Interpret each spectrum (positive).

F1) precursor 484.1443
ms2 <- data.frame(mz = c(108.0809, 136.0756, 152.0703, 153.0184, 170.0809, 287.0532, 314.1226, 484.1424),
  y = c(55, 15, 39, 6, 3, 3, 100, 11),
  annotation = c("C7H10N+", "C8H10NO+", "C8H10NO2+", "C7H5O4+", NA, NA, "C14H20NO7+", "C21H26NO12+ (precursor)"))
Identity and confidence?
Ion formula C21H26NO12+; adduct and structure open. (p = 1.00). Retention 2.3 min.

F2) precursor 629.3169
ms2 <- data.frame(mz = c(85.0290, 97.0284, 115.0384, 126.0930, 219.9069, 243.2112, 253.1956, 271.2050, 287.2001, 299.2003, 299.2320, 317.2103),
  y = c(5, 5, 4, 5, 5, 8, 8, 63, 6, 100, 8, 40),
  annotation = c("C4H5O2+", "C5H5O2+", "C5H7O3+", NA, NA, "C18H27+", "C19H25+", "C19H27O+", "C19H27O2+", "C20H27O2+", NA, "C20H29O3+"))
What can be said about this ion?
Ion formula C31H49O13+; adduct and structure open. Likely class: Prenol lipids. (p = 0.96). Retention 4.9 min.

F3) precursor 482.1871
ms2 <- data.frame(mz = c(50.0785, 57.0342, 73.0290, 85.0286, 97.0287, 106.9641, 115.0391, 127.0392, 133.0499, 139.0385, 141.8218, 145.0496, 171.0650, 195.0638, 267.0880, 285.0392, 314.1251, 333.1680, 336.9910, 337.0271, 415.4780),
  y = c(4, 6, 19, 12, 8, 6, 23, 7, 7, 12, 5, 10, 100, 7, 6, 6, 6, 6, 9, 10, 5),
  annotation = c(NA, "C3H5O+", "C3H5O2+", "C4H5O2+", "C5H5O2+", NA, "C5H7O3+", "C6H7O3+", "C5H9O4+", "C7H7O3+", NA, "C6H9O4+", "C8H11O4+", NA, NA, NA, NA, NA, NA, NA, NA))
Best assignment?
Ion C19H32NO13+, likely [M+NH4]+ of C19H28O13; structure open. Likely class: Organooxygen compounds. (p = 0.96). Retention 2.6 min.
Candidates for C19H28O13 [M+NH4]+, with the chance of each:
- COc1cc(OC2OC(COC3OCC(O)C(O)C3O)C(O)C(O)C2O)cc(OC)c1O (in silico): 0.15
- COc1cc(O)cc(OC)c1OC1OC(COC2OCC(O)C(O)C2O)C(O)C(O)C1O: 0.08
- none of these: 0.77

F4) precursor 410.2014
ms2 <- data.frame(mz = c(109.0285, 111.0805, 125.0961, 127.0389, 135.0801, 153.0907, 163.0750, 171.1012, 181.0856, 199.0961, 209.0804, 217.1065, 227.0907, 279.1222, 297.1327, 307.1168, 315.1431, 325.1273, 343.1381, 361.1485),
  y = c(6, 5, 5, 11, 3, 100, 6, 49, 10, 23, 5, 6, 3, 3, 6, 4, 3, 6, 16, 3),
  annotation = c("C6H5O2+", "C7H11O+", "C8H13O+", "C6H7O3+", NA, "C9H13O2+", "C10H11O2+", "C9H15O3+", "C10H13O3+", "C10H15O4+", "C11H13O4+", "C10H17O5+", NA, NA, "C15H21O6+", NA, NA, "C16H21O7+ (loss of CH11NO3)", "C16H23O8+ (loss of CH9NO2)", NA))
Best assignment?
Ion C17H32NO10+, likely [M+NH4]+ of C17H28O10; structure open. (p = 0.99). Retention 4.3 min.

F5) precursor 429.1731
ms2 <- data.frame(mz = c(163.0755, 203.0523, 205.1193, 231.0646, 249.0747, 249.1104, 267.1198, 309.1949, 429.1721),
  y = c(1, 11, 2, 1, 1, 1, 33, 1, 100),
  annotation = c(NA, "C6H12NaO6+", "C11H18NaO2+", NA, NA, NA, "C12H20NaO5+", NA, "C18H30NaO10+ (precursor)"))
Annotation?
Ion C18H30NaO10+, likely [M+Na]+ of C18H30O10; structure open. (p = 0.99). Retention 4.4 min.
Candidates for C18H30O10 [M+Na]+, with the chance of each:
- CC(CC=CCC(C)C(CC(=O)O)OC1OC(CO)C(O)C(O)C1O)C(=O)O: 0.13
- none of these: 0.87

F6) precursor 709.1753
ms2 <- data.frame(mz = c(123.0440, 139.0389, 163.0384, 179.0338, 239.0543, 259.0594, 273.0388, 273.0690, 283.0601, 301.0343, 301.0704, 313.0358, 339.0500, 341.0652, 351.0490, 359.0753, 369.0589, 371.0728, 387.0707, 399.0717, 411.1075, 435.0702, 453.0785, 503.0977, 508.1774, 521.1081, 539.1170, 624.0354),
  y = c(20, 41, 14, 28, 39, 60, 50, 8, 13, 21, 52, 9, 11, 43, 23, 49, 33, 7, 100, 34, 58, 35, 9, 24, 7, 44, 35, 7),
  annotation = c("C7H7O2+", "C7H7O3+", "C9H7O3+", "C9H7O4+", "C11H11O6+", "C14H11O5+", "C14H9O6+", NA, "C16H11O5+", "C15H9O7+", "C16H13O6+", NA, "C18H11O7+", "C18H13O7+", "C19H11O7+", "C18H15O8+", NA, NA, "C19H15O9+", "C20H15O9+", "C22H19O8+", "C23H15O9+", NA, "C27H19O10+", NA, "C27H21O11+", "C27H23O12+", NA))
Best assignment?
Ion formula probably C35H33O16+. (p = 0.57). Retention 3.3 min.

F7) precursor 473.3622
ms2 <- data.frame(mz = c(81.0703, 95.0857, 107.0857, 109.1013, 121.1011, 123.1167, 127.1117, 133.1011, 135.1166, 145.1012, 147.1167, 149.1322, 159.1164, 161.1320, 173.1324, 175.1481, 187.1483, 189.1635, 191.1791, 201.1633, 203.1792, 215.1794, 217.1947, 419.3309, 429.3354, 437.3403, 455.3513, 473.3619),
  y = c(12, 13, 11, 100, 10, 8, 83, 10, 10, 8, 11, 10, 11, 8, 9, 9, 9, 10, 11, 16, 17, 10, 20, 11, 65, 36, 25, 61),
  annotation = c("C6H9+", "C7H11+", "C8H11+", "C8H13+", "C9H13+", "C9H15+", "C8H15O+", "C10H13+", "C10H15+", "C11H13+", "C11H15+", "C11H17+", "C12H15+", "C12H17+", "C13H17+", "C13H19+", "C14H19+", "C14H21+", "C14H23+", "C15H21+", "C15H23+", "C16H23+", "C16H25+", "C30H43O+ (loss of 3 H2O)", NA, "C30H45O2+ (loss of 2 H2O)", "C30H47O3+ (loss of H2O)", "C30H49O4+ (precursor)"))
Identity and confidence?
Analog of Panaxatriol (CC1(C)CCCC(C)(C2CCC3(C)C2C(O)CC2C4(C)CCC(O)C(C)(C)C4C(O)CC23C)O1); mass difference -4.0313, -H4. Ion C30H49O4+, neutral C30H48O4. The formula is firmer than the structure. Retention 5.1 min.

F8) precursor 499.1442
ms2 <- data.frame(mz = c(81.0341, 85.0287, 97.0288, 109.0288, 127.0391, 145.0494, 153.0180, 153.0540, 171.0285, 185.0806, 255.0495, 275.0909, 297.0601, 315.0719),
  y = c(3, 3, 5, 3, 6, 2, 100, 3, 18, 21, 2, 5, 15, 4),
  annotation = c(NA, NA, "C5H5O2+", NA, "C6H7O3+", NA, "C7H5O4+", NA, "C7H7O5+", "C9H13O4+", NA, "C15H15O5+", "C13H13O8+", "C13H15O9+"))
Identity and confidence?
Ion formula C22H27O13+; adduct and structure open. Likely class: Organooxygen compounds. (p = 1.00). Retention 4.4 min.

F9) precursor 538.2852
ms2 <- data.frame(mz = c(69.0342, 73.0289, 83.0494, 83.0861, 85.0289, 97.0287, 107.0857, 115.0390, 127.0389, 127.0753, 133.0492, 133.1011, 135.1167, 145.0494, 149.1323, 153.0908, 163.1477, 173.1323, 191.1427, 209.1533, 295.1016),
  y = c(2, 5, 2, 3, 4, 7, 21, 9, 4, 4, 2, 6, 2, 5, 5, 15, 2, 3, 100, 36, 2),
  annotation = c("C4H5O+", NA, "C5H7O+", NA, "C4H5O2+", "C5H5O2+", "C8H11+", "C5H7O3+", NA, "C7H11O2+", "C5H9O4+", "C10H13+", "C10H15+", NA, "C11H17+", "C9H13O2+", "C12H19+", "C13H17+", "C13H19O+", "C13H21O2+", "C11H19O9+"))
Identity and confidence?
C24H40O12, [M+NH4]+, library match (level 2). SMILES CC(C=CC1(O)C(C)CC(=O)CC1(C)C)OC1OC(COC2OCC(O)C(O)C2O)C(O)C(O)C1O Regioisomers cannot be ruled out by MS2. (Lipids and lipid-like molecules > Fatty Acyls). Retention 4.1 min.

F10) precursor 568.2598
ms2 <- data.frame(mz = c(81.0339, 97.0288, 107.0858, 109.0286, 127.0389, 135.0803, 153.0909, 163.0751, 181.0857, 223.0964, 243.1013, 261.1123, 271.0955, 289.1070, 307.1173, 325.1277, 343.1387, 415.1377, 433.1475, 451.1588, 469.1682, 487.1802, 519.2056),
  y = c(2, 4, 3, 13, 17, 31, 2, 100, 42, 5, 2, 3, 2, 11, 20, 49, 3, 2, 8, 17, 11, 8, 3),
  annotation = c(NA, "C5H5O2+", NA, "C6H5O2+", "C6H7O3+", "C9H11O+", NA, "C10H11O2+", "C10H13O3+", "C12H15O4+", NA, NA, NA, "C16H17O5+", "C16H19O6+", NA, NA, NA, NA, "C22H27O10+", NA, "C22H31O12+ (loss of C2H11NO2)", NA))
What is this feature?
Ion C24H42NO14+, likely [M+NH4]+ of C24H38O14; structure open. (p = 0.99). Retention 4.7 min.

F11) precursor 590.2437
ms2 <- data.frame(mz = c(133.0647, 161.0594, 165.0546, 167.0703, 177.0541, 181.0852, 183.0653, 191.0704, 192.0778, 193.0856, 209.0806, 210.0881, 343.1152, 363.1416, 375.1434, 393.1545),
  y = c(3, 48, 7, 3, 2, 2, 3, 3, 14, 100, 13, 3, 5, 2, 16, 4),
  annotation = c(NA, "C10H9O2+", "C9H9O3+", NA, NA, NA, NA, NA, "C11H12O3+•", "C11H13O3+", "C11H13O4+", NA, NA, NA, NA, NA))
Identity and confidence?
Ion C26H40NO14+, likely [M+NH4]+ of C26H36O14; structure open. (p = 0.92). Retention 4.0 min.
Candidates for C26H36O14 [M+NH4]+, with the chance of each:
- COc1cc(C(OC2OC(CO)C(O)C(O)C2O)C(CO)Oc2c(OC)cc(CO)cc2OC)cc(OC)c1O (in silico): 0.09
- COc1cc(C(O)C(CO)Oc2c(OC)cc(COC3OC(CO)C(O)C(O)C3O)cc2OC)cc(OC)c1O (in silico): 0.06
- none of these: 0.85

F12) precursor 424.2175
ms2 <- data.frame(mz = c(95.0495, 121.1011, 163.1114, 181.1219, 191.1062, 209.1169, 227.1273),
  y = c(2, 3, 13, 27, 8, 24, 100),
  annotation = c("C6H7O+", "C9H13+", "C11H15O+", "C11H17O2+", "C12H15O2+", "C12H17O3+", "C12H19O4+"))
Which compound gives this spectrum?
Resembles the [M+NH4]+ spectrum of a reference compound (CC1=C(COC2OC(CO)C(O)C(O)C2O)C(C(CO)C(=O)O)CC1, m/z 380.1915); the precursor differs by +C2H4O. Formula C18H30O10, [M+NH4]+. The formula is firmer than the structure. Retention 4.4 min.

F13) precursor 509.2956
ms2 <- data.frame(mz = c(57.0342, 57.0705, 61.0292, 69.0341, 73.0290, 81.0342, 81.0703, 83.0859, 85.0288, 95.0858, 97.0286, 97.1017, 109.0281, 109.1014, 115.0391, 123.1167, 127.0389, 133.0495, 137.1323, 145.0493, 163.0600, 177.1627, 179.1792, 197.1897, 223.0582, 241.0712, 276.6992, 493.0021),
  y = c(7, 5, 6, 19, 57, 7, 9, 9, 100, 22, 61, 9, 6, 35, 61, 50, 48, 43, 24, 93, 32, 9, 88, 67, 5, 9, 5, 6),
  annotation = c("C3H5O+", "C4H9+", "C2H5O2+", "C4H5O+", "C3H5O2+", "C5H5O+", "C6H9+", "C6H11+", "C4H5O2+", "C7H11+", "C5H5O2+", "C7H13+", "C6H5O2+", "C8H13+", "C5H7O3+", "C9H15+", "C6H7O3+", "C5H9O4+", "C10H17+", "C6H9O4+", "C6H11O5+", NA, "C13H23+", "C13H25O+", NA, "C11H13O6+", NA, NA))
Which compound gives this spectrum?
Ion C24H45O11+, likely [M+H]+ of C24H44O11; structure open. (p = 0.96). Retention 4.5 min.

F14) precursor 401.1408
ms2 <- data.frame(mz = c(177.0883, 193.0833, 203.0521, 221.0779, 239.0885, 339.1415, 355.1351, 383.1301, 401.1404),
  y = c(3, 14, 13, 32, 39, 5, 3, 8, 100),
  annotation = c("C9H14NaO2+", "C9H14NaO3+", "C6H12NaO6+", "C10H14NaO4+", "C10H16NaO5+", "C15H24NaO7+ (loss of CH2O3)", NA, NA, "C16H26NaO10+ (precursor)"))
Which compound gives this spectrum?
Ion C16H26NaO10+, likely [M+Na]+ of C16H26O10; structure open. (p = 0.96). Retention 3.9 min.

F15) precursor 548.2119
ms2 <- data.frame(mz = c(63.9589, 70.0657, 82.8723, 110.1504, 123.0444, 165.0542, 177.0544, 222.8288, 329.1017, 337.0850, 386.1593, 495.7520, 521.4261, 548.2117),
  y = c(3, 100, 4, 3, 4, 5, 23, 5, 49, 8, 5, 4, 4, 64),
  annotation = c(NA, "C4H8N+", NA, NA, NA, "C9H9O3+", "C10H9O3+", NA, "C18H17O6+", NA, "C21H24NO6+", NA, NA, "C27H34NO11+ (precursor)"))
Best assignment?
Ion C27H34NO11+, likely [M+H]+ of C27H33NO11; structure open. Likely class: Flavonoids. (p = 0.94). Retention 3.0 min.

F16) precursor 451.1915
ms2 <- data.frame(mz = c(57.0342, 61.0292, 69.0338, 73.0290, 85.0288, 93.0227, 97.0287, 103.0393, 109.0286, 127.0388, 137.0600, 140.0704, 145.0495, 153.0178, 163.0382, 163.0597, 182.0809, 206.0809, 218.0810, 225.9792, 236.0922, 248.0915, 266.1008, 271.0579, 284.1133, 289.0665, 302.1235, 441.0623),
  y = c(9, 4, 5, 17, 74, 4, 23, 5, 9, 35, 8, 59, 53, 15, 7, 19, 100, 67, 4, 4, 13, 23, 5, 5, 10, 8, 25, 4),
  annotation = c("C3H5O+", NA, "C4H5O+", "C3H5O2+", "C4H5O2+", NA, "C5H5O2+", "C4H7O3+", "C6H5O2+", "C6H7O3+", "C8H9O2+", "C7H10NO2+", "C6H9O4+", "C7H5O4+", "C9H7O3+", "C6H11O5+", "C9H12NO3+", "C11H12NO3+", NA, NA, "C12H14NO4+", "C13H14NO4+", NA, NA, "C13H18NO6+", "C10H13N2O8+", "C13H20NO7+", NA))
Which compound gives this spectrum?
Ion C18H31N2O11+, likely [M+NH4]+ of C18H27NO11; structure open. (p = 0.96). Retention 3.7 min.

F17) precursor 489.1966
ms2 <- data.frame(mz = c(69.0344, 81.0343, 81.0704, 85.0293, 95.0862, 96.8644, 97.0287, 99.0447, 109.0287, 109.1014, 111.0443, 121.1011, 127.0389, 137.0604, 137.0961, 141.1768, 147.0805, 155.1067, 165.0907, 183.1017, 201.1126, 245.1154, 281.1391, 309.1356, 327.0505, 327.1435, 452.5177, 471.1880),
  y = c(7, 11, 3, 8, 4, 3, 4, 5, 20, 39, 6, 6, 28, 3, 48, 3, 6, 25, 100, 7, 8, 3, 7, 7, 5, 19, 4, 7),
  annotation = c("C4H5O+", "C5H5O+", NA, "C4H5O2+", "C7H11+", NA, "C5H5O2+", "C5H7O2+", "C6H5O2+", "C8H13+", "C6H7O2+", "C9H13+", "C6H7O3+", NA, "C9H13O+", NA, "C10H11O+", "C9H15O2+", "C10H13O2+", "C10H15O3+", "C10H17O4+", NA, "C15H21O5+", NA, NA, "C16H23O7+", NA, NA))
Annotation?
Ion formula C22H33O12+; adduct and structure open. (p = 0.93). Retention 4.8 min.

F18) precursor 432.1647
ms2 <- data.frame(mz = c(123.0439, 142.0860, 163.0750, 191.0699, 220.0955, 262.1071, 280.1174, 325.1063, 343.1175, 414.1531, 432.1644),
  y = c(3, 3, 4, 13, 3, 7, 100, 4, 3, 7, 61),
  annotation = c(NA, NA, "C10H11O2+", "C11H11O3+", NA, "C14H16NO4+", "C14H18NO5+", "C19H17O5+", NA, NA, "C22H26NO8+ (precursor)"))
Identity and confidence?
Ion C22H26NO8+, likely [M+H]+ of C22H25NO8; structure open. (p = 0.81). Retention 3.6 min.

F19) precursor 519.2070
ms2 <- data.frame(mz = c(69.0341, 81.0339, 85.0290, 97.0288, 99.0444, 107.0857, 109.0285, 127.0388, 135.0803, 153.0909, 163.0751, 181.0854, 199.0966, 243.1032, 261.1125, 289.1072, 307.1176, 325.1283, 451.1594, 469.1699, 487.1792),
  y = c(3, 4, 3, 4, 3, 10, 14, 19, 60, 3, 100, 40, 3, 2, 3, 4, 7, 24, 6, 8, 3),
  annotation = c(NA, "C5H5O+", NA, "C5H5O2+", NA, "C8H11+", "C6H5O2+", "C6H7O3+", "C9H11O+", NA, "C10H11O2+", "C10H13O3+", NA, NA, NA, NA, "C16H19O6+", "C16H21O7+", "C22H27O10+ (loss of CH8O3)", "C22H29O11+ (loss of CH6O2)", NA))
What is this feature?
Ion formula C23H35O13+; adduct and structure open. (p = 0.96). Retention 4.7 min.

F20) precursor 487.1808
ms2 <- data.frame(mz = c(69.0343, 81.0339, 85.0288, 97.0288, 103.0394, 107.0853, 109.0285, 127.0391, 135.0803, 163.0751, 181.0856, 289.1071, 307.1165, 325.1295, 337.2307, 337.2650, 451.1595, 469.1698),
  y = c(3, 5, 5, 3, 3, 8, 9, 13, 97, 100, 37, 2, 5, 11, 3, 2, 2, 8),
  annotation = c(NA, "C5H5O+", "C4H5O2+", NA, NA, "C8H11+", "C6H5O2+", "C6H7O3+", "C9H11O+", "C10H11O2+", "C10H13O3+", NA, NA, NA, NA, NA, NA, "C22H29O11+ (loss of H2O)"))
Which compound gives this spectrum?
Ion formula C22H31O12+; adduct and structure open. (p = 0.97). Retention 4.7 min.

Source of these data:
Sample origin: Cunonia capensis
Acquired on: Orbitrap Fusion
Sample: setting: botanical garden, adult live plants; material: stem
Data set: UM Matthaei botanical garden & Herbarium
